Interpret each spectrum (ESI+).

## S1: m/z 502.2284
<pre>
	[482.7537:4]
	[237.1480:22] = C14H21O3+
	[219.1377:100] = C14H19O2+
	[207.1374:5] = C13H19O2+
	[201.1274:15] = C14H17O+
	[191.1428:7] = C13H19O+
	[175.1483:5] = C13H19+
	[173.1317:12] = C13H17+
	[161.8865:3]
	[149.1319:22] = C11H17+
	[149.0598:4] = C9H9O2+
	[147.1164:35] = C11H15+
	[136.8480:3]
	[132.9842:3]
	[127.0386:10] = C6H7O3+
	[109.0274:6] = C6H5O2+
	[104.0438:3]
	[97.0282:4]
	[85.0281:8] = C4H5O2+
</pre>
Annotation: Ion C23H36NO11+, likely [M+NH4]+ of C23H32O11; structure open. Confidence 0.97. Eluted at 696 s.

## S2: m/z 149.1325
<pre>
	[149.1322:20] = C11H17+ precursor
	[121.1004:14] = C9H13+ (loss of C2H4)
	[119.0849:5] = C9H11+ (loss of C2H6)
	[109.0645:8]
	[107.0850:73] = C8H11+ (loss of C3H6)
	[107.0487:13]
	[105.0694:17] = C8H9+ (loss of C3H8)
	[105.0443:8]
	[95.0851:25] = C7H11+ (loss of C4H6)
	[95.0487:33]
	[93.0694:91] = C7H9+ (loss of C4H8)
	[91.0538:54] = C7H7+ (loss of C4H10)
	[85.0893:5]
	[81.0694:100] = C6H9+ (loss of C5H8)
</pre>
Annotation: Ion formula C11H17+; adduct and structure open. Confidence 1.00. Eluted at 692 s.

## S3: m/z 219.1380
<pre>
	[201.1270:23] = C14H17O+ (loss of H2O)
	[183.1168:16] = C14H15+ (loss of 2 H2O)
	[173.1320:77] = C13H17+ (loss of CH2O2)
	[163.0749:21] = C10H11O2+ (loss of C4H8)
	[159.1164:36] = C12H15+ (loss of C2H4O2)
	[159.0798:15] = C11H11O+ (loss of C3H8O)
	[149.0591:39] = C9H9O2+ (loss of C5H10)
	[147.1164:100] = C11H15+ (loss of C3H4O2)
	[145.1006:63] = C11H13+ (loss of C3H6O2)
	[145.0644:18] = C10H9O+ (loss of C4H10O)
	[133.1008:37] = C10H13+ (loss of C4H6O2)
	[131.0850:95] = C10H11+ (loss of C4H8O2)
	[131.0488:27] = C9H7O+ (loss of C5H12O)
	[119.0850:55] = C9H11+ (loss of C5H8O2)
	[117.0694:51] = C9H9+ (loss of C5H10O2)
	[107.0848:16] = C8H11+ (loss of C6H8O2)
	[105.0693:65] = C8H9+ (loss of C6H10O2)
	[103.0538:18] = C8H7+ (loss of C6H12O2)
	[95.0852:16] = C7H11+ (loss of C7H8O2)
	[93.0692:18] = C7H9+ (loss of C7H10O2)
	[91.0537:51] = C7H7+ (loss of C7H12O2)
	[81.0694:18] = C6H9+ (loss of C8H10O2)
</pre>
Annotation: Ion formula C14H19O2+; adduct and structure open. Confidence 1.00. Eluted at 704 s.

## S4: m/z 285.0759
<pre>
	[285.0756:100] = C16H13O5+ precursor
	[270.0522:30] = C15H10O5+•
	[267.0647:1] = C16H11O4+ (loss of H2O)
	[242.0572:17] = C14H10O4+•
	[187.1488:1]
</pre>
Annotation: Ion formula C16H13O5+; adduct and structure open. May be an in-source fragment. Confidence 1.00. Eluted at 701 s.

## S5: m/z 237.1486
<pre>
	[201.1268:12] = C14H17O+ (loss of 2 H2O)
	[187.7887:6]
	[187.1116:11] = C13H15O+ (loss of CH6O2)
	[173.1321:25] = C13H17+ (loss of CH2O2 + H2O)
	[159.1163:45] = C12H15+ (loss of C2H6O3)
	[149.1322:8] = C11H17+ (loss of C3H4O3)
	[149.0591:25] = C9H9O2+ (loss of C5H12O)
	[147.1163:100] = C11H15+ (loss of C3H6O3)
	[145.1006:23] = C11H13+ (loss of C3H8O3)
	[145.0648:9]
	[133.1006:10] = C10H13+ (loss of C4H8O3)
	[131.0848:15] = C10H11+ (loss of C4H10O3)
	[131.0486:13]
	[121.1005:8] = C9H13+ (loss of C5H8O3)
	[119.0850:44] = C9H11+ (loss of C5H10O3)
	[117.0694:11] = C9H9+ (loss of C5H12O3)
	[107.0852:13] = C8H11+ (loss of C6H10O3)
	[105.0693:24] = C8H9+ (loss of C6H12O3)
	[95.0850:9] = C7H11+ (loss of C7H10O3)
	[93.0696:10] = C7H9+ (loss of C7H12O3)
	[91.0537:11] = C7H7+ (loss of C7H14O3)
	[81.0697:7] = C6H9+ (loss of C8H12O3)
</pre>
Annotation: Ion C14H21O3+, likely [M+H]+ of C14H20O3; structure open. Confidence 0.91. Eluted at 682 s.

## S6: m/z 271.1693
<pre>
	[271.1692:18] = C18H23O2+ precursor
	[229.1583:23] = C16H21O+ (loss of C2H2O)
	[228.1506:20] = C16H20O+•
	[214.1350:19] = C15H18O+•
	[213.1270:100] = C15H17O+ (loss of C3H6O)
	[211.1481:16] = C16H19+ (loss of C2H4O2)
	[199.1113:11] = C14H15O+ (loss of C4H8O)
	[198.1033:47] = C14H14O+•
	[195.1163:20] = C15H15+ (loss of C3H8O2)
	[187.1119:15] = C13H15O+ (loss of C5H8O)
	[185.1313:12] = C14H17+ (loss of C4H6O2)
	[173.0954:15] = C12H13O+ (loss of C6H10O)
	[171.1163:31] = C13H15+ (loss of C5H8O2)
	[169.1010:20] = C13H13+ (loss of C5H10O2)
	[159.1168:14] = C12H15+ (loss of C6H8O2)
	[157.1010:19] = C12H13+ (loss of C6H10O2)
	[145.1005:17] = C11H13+ (loss of C7H10O2)
	[143.0849:21] = C11H11+ (loss of C7H12O2)
	[135.0800:12] = C9H11O+ (loss of C9H12O)
	[131.0852:12] = C10H11+ (loss of C8H12O2)
	[109.0642:16] = C7H9O+ (loss of C11H14O)
	[107.0851:13] = C8H11+ (loss of C10H12O2)
</pre>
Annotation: Ion formula C18H23O2+; adduct and structure open. Confidence 1.00. Eluted at 733 s.

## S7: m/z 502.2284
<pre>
	[237.1484:20] = C14H21O3+
	[219.1379:100] = C14H19O2+
	[201.1269:14] = C14H17O+
	[191.1426:7] = C13H19O+
	[175.1480:4]
	[173.1323:10] = C13H17+
	[149.1321:21] = C11H17+
	[149.0592:8] = C9H9O2+
	[147.1165:34] = C11H15+
</pre>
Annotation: Ion C23H36NO11+, likely [M+NH4]+ of C23H32O11; structure open. Confidence 0.98. Eluted at 713 s.

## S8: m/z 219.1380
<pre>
	[201.1271:23] = C14H17O+ (loss of H2O)
	[183.1164:16] = C14H15+ (loss of 2 H2O)
	[173.1321:80] = C13H17+ (loss of CH2O2)
	[168.0930:23] = C13H12+•
	[163.0752:20] = C10H11O2+ (loss of C4H8)
	[159.1164:26] = C12H15+ (loss of C2H4O2)
	[159.0799:19] = C11H11O+ (loss of C3H8O)
	[158.1085:18] = C12H14+•
	[149.0592:26] = C9H9O2+ (loss of C5H10)
	[147.1165:100] = C11H15+ (loss of C3H4O2)
	[145.1008:56] = C11H13+ (loss of C3H6O2)
	[145.0644:14] = C10H9O+ (loss of C4H10O)
	[133.1007:34] = C10H13+ (loss of C4H6O2)
	[131.0851:75] = C10H11+ (loss of C4H8O2)
	[131.0486:19] = C9H7O+ (loss of C5H12O)
	[119.0850:45] = C9H11+ (loss of C5H8O2)
	[117.0695:51] = C9H9+ (loss of C5H10O2)
	[105.0694:56] = C8H9+ (loss of C6H10O2)
	[103.0537:16] = C8H7+ (loss of C6H12O2)
	[95.0850:16] = C7H11+ (loss of C7H8O2)
	[93.0694:18] = C7H9+ (loss of C7H10O2)
	[91.0538:37] = C7H7+ (loss of C7H12O2)
</pre>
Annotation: Ion formula C14H19O2+; adduct and structure open. Confidence 1.00. Eluted at 695 s.

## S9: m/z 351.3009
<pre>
	[351.3012:20] = C21H39N2O2+ precursor
	[278.2112:100] = C17H28NO2+ (loss of C4H11N)
	[250.2163:4] = C16H28NO+ (loss of C5H11NO)
	[212.1641:14] = C12H22NO2+ (loss of C9H17N)
	[166.8927:4]
	[127.9526:4]
	[123.1163:48] = C9H15+
	[115.0725:3]
</pre>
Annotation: Ion C21H39N2O2+, likely [M+H]+ of C21H38N2O2; structure open. Confidence 0.94. Eluted at 726 s.
Structure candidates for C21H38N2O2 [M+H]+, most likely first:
- CCCCCCCCC1CC(=O)N(C2CC(C)(C)NC(C)(C)C2)C1=O: 0.23
- CCC1C(=O)N(C2CC(C)(C)NC(C)(C)C2)C(=O)C1C(C)(CC)CC: 0.05
- CCC(C)(C)CC1C(=O)N(C2CC(C)(C)NC(C)(C)C2)C(=O)C1(C)C: 0.04
- none of these: 0.68

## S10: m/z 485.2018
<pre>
	[406.6844:4]
	[313.2784:4]
	[237.1486:10] = C14H21O3+
	[219.1626:5]
	[219.1380:100] = C14H19O2+
	[207.1375:6] = C13H19O2+
	[201.1274:26] = C14H17O+
	[191.1425:7] = C13H19O+
	[183.1176:4]
	[175.1479:11] = C13H19+
	[173.1323:24] = C13H17+
	[163.0748:5] = C10H11O2+
	[159.1165:4]
	[159.0284:4] = C6H7O5+
	[149.1321:29] = C11H17+
	[149.0596:11] = C9H9O2+
	[147.1165:57] = C11H15+
	[133.1009:4]
	[127.0384:4] = C6H7O3+
	[119.0849:9] = C9H11+
	[105.0695:4] = C8H9+
	[93.0692:4]
</pre>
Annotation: Ion formula C23H33O11+; adduct and structure open. Confidence 0.93. Eluted at 704 s.

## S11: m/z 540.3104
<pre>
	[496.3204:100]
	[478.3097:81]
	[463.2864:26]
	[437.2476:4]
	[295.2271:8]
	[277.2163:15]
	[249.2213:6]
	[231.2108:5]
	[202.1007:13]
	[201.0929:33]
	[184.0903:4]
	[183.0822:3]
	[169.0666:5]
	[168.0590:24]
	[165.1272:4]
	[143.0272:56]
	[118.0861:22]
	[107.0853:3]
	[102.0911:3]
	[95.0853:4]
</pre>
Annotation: Unassigned. Eluted at 688 s.

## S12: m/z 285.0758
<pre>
	[285.0756:100] = C16H13O5+ precursor
	[270.0521:25] = C15H10O5+•
	[267.0621:1]
	[242.0831:2]
	[242.0571:16] = C14H10O4+•
	[91.9014:1]
</pre>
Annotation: Ion formula C16H13O5+; adduct and structure open. Confidence 1.00. Eluted at 743 s.

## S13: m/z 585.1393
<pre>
	[567.1280:100] = C32H23O10+ (loss of H2O)
	[552.1071:7]
	[535.1016:5] = C31H19O9+ (loss of CH6O2)
	[449.1223:4]
	[431.1122:39] = C25H19O7+ (loss of C7H6O4)
	[416.0888:11] = C24H16O7+•
	[415.0808:25] = C24H15O7+ (loss of C8H10O4)
	[351.0480:3]
	[285.0748:10] = C16H13O5+
	[255.0648:3]
	[177.0538:5] = C10H9O3+
</pre>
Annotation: Ion C32H25O11+, likely [M+H]+ of C32H24O11; structure open. Confidence 0.71. Eluted at 708 s.

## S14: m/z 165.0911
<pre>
	[147.0799:7]
	[133.0757:6]
	[123.0799:15]
	[121.1006:34] = C9H13+ (loss of CO2)
	[119.0850:33] = C9H11+ (loss of CH2O2)
	[106.0771:8]
	[105.0694:100] = C8H9+ (loss of C2H4O2)
	[103.0537:18] = C8H7+ (loss of C2H6O2)
	[95.0486:11] = C6H7O+ (loss of C4H6O)
	[93.0693:8]
	[91.0537:10] = C7H7+ (loss of C3H6O2)
</pre>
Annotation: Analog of 6-Methylcoumarin (Cc1ccc2oc(=O)ccc2c1); mass difference +4.0313, +H4. That gives C10H12O2 ([M+H]+). Most simply four more hydrogens, position undetermined. The link is tentative. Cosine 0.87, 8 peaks. Eluted at 754 s.

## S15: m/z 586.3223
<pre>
	[351.9093:6]
	[321.2419:22] = C20H33O3+
	[303.2315:6] = C20H31O2+
	[285.2200:7] = C20H29O+
	[275.2371:19]
	[257.2262:100] = C19H29+
	[254.2280:6]
	[231.0507:9]
	[201.1628:8] = C15H21+
	[193.1584:6] = C13H21O+
	[175.1472:11] = C13H19+
	[161.1324:9] = C12H17+
	[159.0283:19] = C6H7O5+
	[147.0284:7] = C5H7O5+
	[145.0492:13] = C6H9O4+
	[127.0385:47] = C6H7O3+
	[109.0279:20] = C6H5O2+
	[105.0176:21] = C3H5O4+
	[99.0438:10] = C5H7O2+
	[97.0280:17] = C5H5O2+
	[87.0073:11] = C3H3O3+
	[85.0280:29] = C4H5O2+
</pre>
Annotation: Ion C29H48NO11+, likely [M+NH4]+ of C29H44O11; structure open. Confidence 0.97. Eluted at 736 s.

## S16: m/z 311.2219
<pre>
	[293.2110:42] = C18H29O3+ (loss of H2O)
	[275.2006:51] = C18H27O2+ (loss of 2 H2O)
	[161.0956:25] = C11H13O+ (loss of C7H18O3)
	[155.1064:29] = C9H15O2+ (loss of C9H16O2)
	[151.1114:75] = C10H15O+ (loss of C8H16O3)
	[139.1112:83] = C9H15O+ (loss of C9H16O3)
	[137.0957:32] = C9H13O+ (loss of C9H18O3)
	[133.1007:24] = C10H13+ (loss of C8H18O4)
	[127.1112:15] = C8H15O+ (loss of C10H16O3)
	[123.0797:14] = C8H11O+ (loss of C10H20O3)
	[121.1007:18] = C9H13+ (loss of C9H18O4)
	[119.0849:34] = C9H11+ (loss of C9H20O4)
	[109.1007:100] = C8H13+
	[107.0848:14] = C8H11+
	[99.0799:28] = C6H11O+
	[97.1006:13] = C7H13+
	[95.0850:97] = C7H11+
	[93.0694:42] = C7H9+
	[91.0538:23] = C7H7+
	[85.0278:18] = C4H5O2+
	[83.0486:19] = C5H7O+
	[81.0694:29] = C6H9+
</pre>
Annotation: Ion formula C18H31O4+; adduct and structure open. Confidence 1.00. Eluted at 776 s.

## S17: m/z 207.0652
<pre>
	[192.0412:4]
	[179.0698:9] = C10H11O3+ (loss of CO)
	[175.0386:11] = C10H7O3+ (loss of CH4O)
	[164.0465:9]
	[157.0391:11]
	[149.0228:16] = C8H5O3+ (loss of C3H6O)
	[147.0436:57] = C9H7O2+ (loss of C2H4O2)
	[136.0516:5]
	[135.0438:7] = C8H7O2+ (loss of C3H4O2)
	[132.0204:12]
	[129.0437:4]
	[129.0332:5] = C9H5O+ (loss of C2H6O3)
	[123.0803:4]
	[119.0853:4] = C9H11+ (loss of C2O4)
	[119.0487:79] = C8H7O+ (loss of C3H4O3)
	[118.0408:5]
	[116.9715:9]
	[115.9636:12]
	[105.0694:7] = C8H9+ (loss of C3H2O4)
	[91.0538:100] = C7H7+ (loss of C4H4O4)
	[89.0385:4] = C7H5+ (loss of C4H6O4)
	[81.0699:3]
</pre>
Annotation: Ion formula C11H11O4+; adduct and structure open. Likely class: Cinnamic acids and derivatives. Confidence 1.00. Eluted at 713 s.

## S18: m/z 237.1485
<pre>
	[201.1277:8] = C14H17O+ (loss of 2 H2O)
	[189.1277:7] = C13H17O+ (loss of CH4O2)
	[173.1322:23] = C13H17+ (loss of CH2O2 + H2O)
	[163.0750:5] = C10H11O2+ (loss of C4H10O)
	[159.1164:29] = C12H15+ (loss of C2H6O3)
	[149.1316:13] = C11H17+ (loss of C3H4O3)
	[149.0592:28] = C9H9O2+ (loss of C5H12O)
	[147.1164:100] = C11H15+ (loss of C3H6O3)
	[145.1010:13] = C11H13+ (loss of C3H8O3)
	[133.1009:13] = C10H13+ (loss of C4H8O3)
	[131.0849:16] = C10H11+ (loss of C4H10O3)
	[131.0493:14]
	[121.1006:5] = C9H13+ (loss of C5H8O3)
	[121.0643:6] = C8H9O+ (loss of C6H12O2)
	[119.0850:45] = C9H11+ (loss of C5H10O3)
	[117.0699:12] = C9H9+ (loss of C5H12O3)
	[107.0848:12] = C8H11+ (loss of C6H10O3)
	[105.0695:21] = C8H9+ (loss of C6H12O3)
	[95.0849:6] = C7H11+ (loss of C7H10O3)
	[93.0692:9] = C7H9+ (loss of C7H12O3)
	[91.0538:8] = C7H7+ (loss of C7H14O3)
	[81.0695:6] = C6H9+ (loss of C8H12O3)
</pre>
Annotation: Ion C14H21O3+, likely [M+H]+ of C14H20O3; structure open. Confidence 0.91. Eluted at 705 s.

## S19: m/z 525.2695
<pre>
	[277.2162:86] = C18H29O2+
	[259.2052:82] = C18H27O+
	[241.1944:16] = C18H25+
	[217.1586:19] = C15H21O+
	[203.1427:53] = C14H19O+
	[201.1635:30] = C15H21+
	[175.1478:100] = C13H19+
	[161.1321:16] = C12H17+
	[161.0955:17] = C11H13O+
	[151.1114:41] = C10H15O+
	[149.1317:16] = C11H17+
	[137.0957:63] = C9H13O+
	[135.1163:23] = C10H15+
	[133.1007:77] = C10H13+
	[123.1163:19] = C9H15+
	[121.1007:66] = C9H13+
	[119.0850:27] = C9H11+
	[113.0955:17] = C7H13O+
	[109.1006:23] = C8H13+
	[107.0851:17] = C8H11+
	[95.0853:15] = C7H11+
	[93.0694:15] = C7H9+
</pre>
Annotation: Ion formula C27H41O10+; adduct and structure open. Confidence 0.92. Eluted at 728 s.

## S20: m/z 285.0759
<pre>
	[285.0755:100] = C16H13O5+ precursor
	[270.0521:27] = C15H10O5+•
	[267.0664:1]
	[242.0570:18] = C14H10O4+•
	[128.9745:1]
</pre>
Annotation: Ion formula C16H13O5+; adduct and structure open. May be an in-source fragment. Confidence 1.00. Eluted at 705 s.

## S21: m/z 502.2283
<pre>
	[237.1485:20] = C14H21O3+
	[219.1379:100] = C14H19O2+
	[207.1376:6] = C13H19O2+
	[201.1273:15] = C14H17O+
	[191.1429:7] = C13H19O+
	[175.1478:5] = C13H19+
	[173.1321:10] = C13H17+
	[159.0282:4]
	[149.1320:21] = C11H17+
	[149.0592:4] = C9H9O2+
	[147.1164:27] = C11H15+
	[145.0492:3]
	[127.0384:6] = C6H7O3+
	[85.0279:4] = C4H5O2+
</pre>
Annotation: Ion C23H36NO11+, likely [M+NH4]+ of C23H32O11; structure open. Confidence 0.98. Eluted at 704 s.

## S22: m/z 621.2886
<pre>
	[621.2881:100] = C30H46NaO12+ precursor
	[577.2980:26] = C29H46NaO10+ (loss of CO2)
	[549.0693:4]
	[517.2757:16] = C27H42NaO8+ (loss of C3H4O4)
	[424.7532:4]
	[289.0530:19] = C9H14NaO9+
	[153.9976:4]
	[124.0748:4]
</pre>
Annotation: Ion formula C30H46NaO12+; adduct and structure open. Confidence 0.97. Eluted at 761 s.

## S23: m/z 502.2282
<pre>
	[274.0324:3]
	[237.1485:20] = C14H21O3+
	[219.1618:5]
	[219.1378:100] = C14H19O2+
	[207.1395:6]
	[201.1272:16] = C14H17O+
	[191.1427:8] = C13H19O+
	[189.1267:4]
	[175.1481:4] = C13H19+
	[173.1324:11] = C13H17+
	[159.0276:3]
	[157.9677:3]
	[149.1320:23] = C11H17+
	[149.0590:4] = C9H9O2+
	[147.1165:33] = C11H15+
	[127.0389:4] = C6H7O3+
</pre>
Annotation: Ion C23H36NO11+, likely [M+NH4]+ of C23H32O11; structure open. Confidence 0.98. Eluted at 687 s.

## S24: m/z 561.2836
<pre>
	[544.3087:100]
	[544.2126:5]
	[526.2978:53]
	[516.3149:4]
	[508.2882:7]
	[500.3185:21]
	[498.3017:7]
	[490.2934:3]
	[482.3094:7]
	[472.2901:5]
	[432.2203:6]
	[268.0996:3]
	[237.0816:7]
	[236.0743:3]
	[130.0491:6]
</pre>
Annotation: Unknown. Eluted at 681 s.

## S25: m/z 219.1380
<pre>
	[201.1275:29] = C14H17O+ (loss of H2O)
	[173.1324:85] = C13H17+ (loss of CH2O2)
	[168.0933:17] = C13H12+•
	[163.0752:21] = C10H11O2+ (loss of C4H8)
	[159.1166:38] = C12H15+ (loss of C2H4O2)
	[159.0802:16] = C11H11O+ (loss of C3H8O)
	[158.1088:18] = C12H14+•
	[149.0594:41] = C9H9O2+ (loss of C5H10)
	[147.1166:100] = C11H15+ (loss of C3H4O2)
	[145.1009:60] = C11H13+ (loss of C3H6O2)
	[145.0646:19] = C10H9O+ (loss of C4H10O)
	[133.1009:52] = C10H13+ (loss of C4H6O2)
	[131.0852:81] = C10H11+ (loss of C4H8O2)
	[131.0488:31] = C9H7O+ (loss of C5H12O)
	[121.0644:18] = C8H9O+ (loss of C6H10O)
	[119.0851:65] = C9H11+ (loss of C5H8O2)
	[117.0695:63] = C9H9+ (loss of C5H10O2)
	[105.0695:77] = C8H9+ (loss of C6H10O2)
	[103.0538:23] = C8H7+ (loss of C6H12O2)
	[93.0695:20] = C7H9+ (loss of C7H10O2)
	[91.0538:59] = C7H7+ (loss of C7H12O2)
	[81.0695:18] = C6H9+ (loss of C8H10O2)
</pre>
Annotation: Ion formula C14H19O2+; adduct and structure open. Confidence 1.00. Possibly an in-source product of S21. Eluted at 701 s.

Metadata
Organism: Sorghum bicolor
Instrument: Orbitrap Fusion
Study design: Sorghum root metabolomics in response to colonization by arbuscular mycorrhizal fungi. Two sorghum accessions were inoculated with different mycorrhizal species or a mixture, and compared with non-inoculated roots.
Sample: strain: accession PI29; material: root; method: HSS T3 reversed-phase LC, positive ESI, Orbitrap Fusion
Title: Sorghum Root Metabolomics
